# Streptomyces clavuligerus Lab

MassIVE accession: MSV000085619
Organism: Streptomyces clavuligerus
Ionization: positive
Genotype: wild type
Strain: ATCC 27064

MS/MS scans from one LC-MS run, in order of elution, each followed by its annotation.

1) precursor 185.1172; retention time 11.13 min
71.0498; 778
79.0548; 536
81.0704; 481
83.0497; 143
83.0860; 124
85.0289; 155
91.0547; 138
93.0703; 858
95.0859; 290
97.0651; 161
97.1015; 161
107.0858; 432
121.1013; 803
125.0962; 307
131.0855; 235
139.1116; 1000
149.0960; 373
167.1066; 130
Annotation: Composition C10H17O3+; not identified further.
Fragment ions: 71.0498 C4H7O+; 79.0548 C6H7+; 81.0704 C6H9+; 83.0497 C5H7O+; 83.0860 C6H11+; 85.0289 C4H5O2+; 91.0547 C7H7+ (C3H10O3 lost); 93.0703 C7H9+ (C3H8O3 lost); 95.0859 C7H11+ (C3H6O3 lost); 97.0651 C6H9O+ (C4H8O2 lost); 97.1015 C7H13+ (C3H4O3 lost); 107.0858 C8H11+ (C2H6O3 lost); 121.1013 C9H13+ (CH2O2 + H2O lost); 125.0962 C8H13O+ (C2H4O2 lost); 131.0855 C10H11+ (3 H2O lost); 139.1116 C9H15O+ (CH2O2 lost); 149.0960 C10H13O+ (2 H2O lost); 167.1066 C10H15O2+ (H2O lost)

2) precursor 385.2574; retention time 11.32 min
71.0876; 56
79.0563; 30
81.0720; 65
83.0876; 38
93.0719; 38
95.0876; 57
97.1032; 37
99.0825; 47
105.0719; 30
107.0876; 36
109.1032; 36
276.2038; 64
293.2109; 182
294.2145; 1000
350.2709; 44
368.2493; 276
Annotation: Not annotated.

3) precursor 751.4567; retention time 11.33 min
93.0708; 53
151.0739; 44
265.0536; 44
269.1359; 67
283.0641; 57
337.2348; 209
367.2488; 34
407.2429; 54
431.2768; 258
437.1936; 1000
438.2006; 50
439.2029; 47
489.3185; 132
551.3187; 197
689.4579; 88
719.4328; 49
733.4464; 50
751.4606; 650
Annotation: Unknown.

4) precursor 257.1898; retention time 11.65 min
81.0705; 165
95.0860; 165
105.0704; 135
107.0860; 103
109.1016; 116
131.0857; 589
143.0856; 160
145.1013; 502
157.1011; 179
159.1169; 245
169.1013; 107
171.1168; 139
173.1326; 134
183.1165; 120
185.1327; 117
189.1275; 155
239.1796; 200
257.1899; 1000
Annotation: Composition C18H25O+; not identified further.
Fragment ions: 81.0705 C6H9+; 95.0860 C7H11+; 105.0704 C8H9+; 107.0860 C8H11+; 109.1016 C8H13+; 131.0857 C10H11+; 143.0856 C11H11+; 145.1013 C11H13+; 157.1011 C12H13+; 159.1169 C12H15+ (C6H10O lost); 169.1013 C13H13+ (C5H12O lost); 171.1168 C13H15+ (C5H10O lost); 173.1326 C13H17+ (C5H8O lost); 183.1165 C14H15+ (C4H10O lost); 185.1327 C14H17+ (C4H8O lost); 189.1275 C13H17O+ (C5H8 lost); 239.1796 C18H23+ (H2O lost); 257.1899 precursor

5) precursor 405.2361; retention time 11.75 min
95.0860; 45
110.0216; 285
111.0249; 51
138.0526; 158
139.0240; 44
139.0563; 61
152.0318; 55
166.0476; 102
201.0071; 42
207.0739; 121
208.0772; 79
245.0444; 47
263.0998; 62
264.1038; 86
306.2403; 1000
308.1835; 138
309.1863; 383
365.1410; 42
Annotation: Unknown.

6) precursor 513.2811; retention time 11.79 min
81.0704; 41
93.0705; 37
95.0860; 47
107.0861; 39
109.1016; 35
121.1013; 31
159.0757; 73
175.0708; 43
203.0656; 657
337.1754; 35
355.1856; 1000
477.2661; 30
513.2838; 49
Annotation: Not annotated.

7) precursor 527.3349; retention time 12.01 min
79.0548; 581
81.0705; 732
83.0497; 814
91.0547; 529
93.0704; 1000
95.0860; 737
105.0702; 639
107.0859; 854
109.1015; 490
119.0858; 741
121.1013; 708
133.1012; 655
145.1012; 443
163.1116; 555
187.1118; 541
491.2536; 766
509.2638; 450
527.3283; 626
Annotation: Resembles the [M+H-2H2O]+ spectrum of Cucurbitacin IIb (CC(C)(O)CCC(=O)C(C)(O)C1C(O)CC2(C)C3CC=C4C(CC(O)C(O)C4(C)C)C3(C)C(=O)CC12C, m/z 485.3262); the precursor differs by +C2H2O. (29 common, 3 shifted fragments) That gives C32H47O6+. The scaffold is a hypothesis.
Fragment ions: 79.0548 C6H7+; 81.0705 C6H9+; 83.0497 C5H7O+; 91.0547 C7H7+; 93.0704 C7H9+; 95.0860 C7H11+; 105.0702 C8H9+; 107.0859 C8H11+; 109.1015 C8H13+; 119.0858 C9H11+; 121.1013 C9H13+; 133.1012 C10H13+; 145.1012 C11H13+; 163.1116 C11H15O+; 187.1118 C13H15O+

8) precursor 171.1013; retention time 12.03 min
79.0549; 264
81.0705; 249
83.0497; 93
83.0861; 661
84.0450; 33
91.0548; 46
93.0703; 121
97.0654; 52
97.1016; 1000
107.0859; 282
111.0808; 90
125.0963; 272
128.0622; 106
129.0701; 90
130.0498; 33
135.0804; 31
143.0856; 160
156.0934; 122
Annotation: Composition C9H15O3+; not identified further.
Fragment ions: 79.0549 C6H7+ (C3H8O3 lost); 81.0705 C6H9+ (C3H6O3 lost); 83.0497 C5H7O+ (C4H8O2 lost); 83.0861 C6H11+ (C3H4O3 lost); 91.0548 C7H7+ (C2H8O3 lost); 93.0703 C7H9+ (C2H6O3 lost); 97.0654 C6H9O+ (C3H6O2 lost); 97.1016 C7H13+ (C2H2O3 lost); 107.0859 C8H11+ (CH2O2 + H2O lost); 111.0808 C7H11O+ (C2H4O2 lost); 125.0963 C8H13O+ (CH2O2 lost)
Structure candidates for C9H14O3 [M+H]+, most likely first: 3-butyl-3-methyloxolane-2,5-dione, CCCCC1(C)CC(=O)OC1=O, p=0.06; 4-butyloxane-2,6-dione, CCCCC1CC(=O)OC(=O)C1, p=0.04; none of these, p=0.90

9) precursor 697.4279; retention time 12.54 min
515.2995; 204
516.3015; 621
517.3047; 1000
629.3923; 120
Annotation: No confident match or formula.
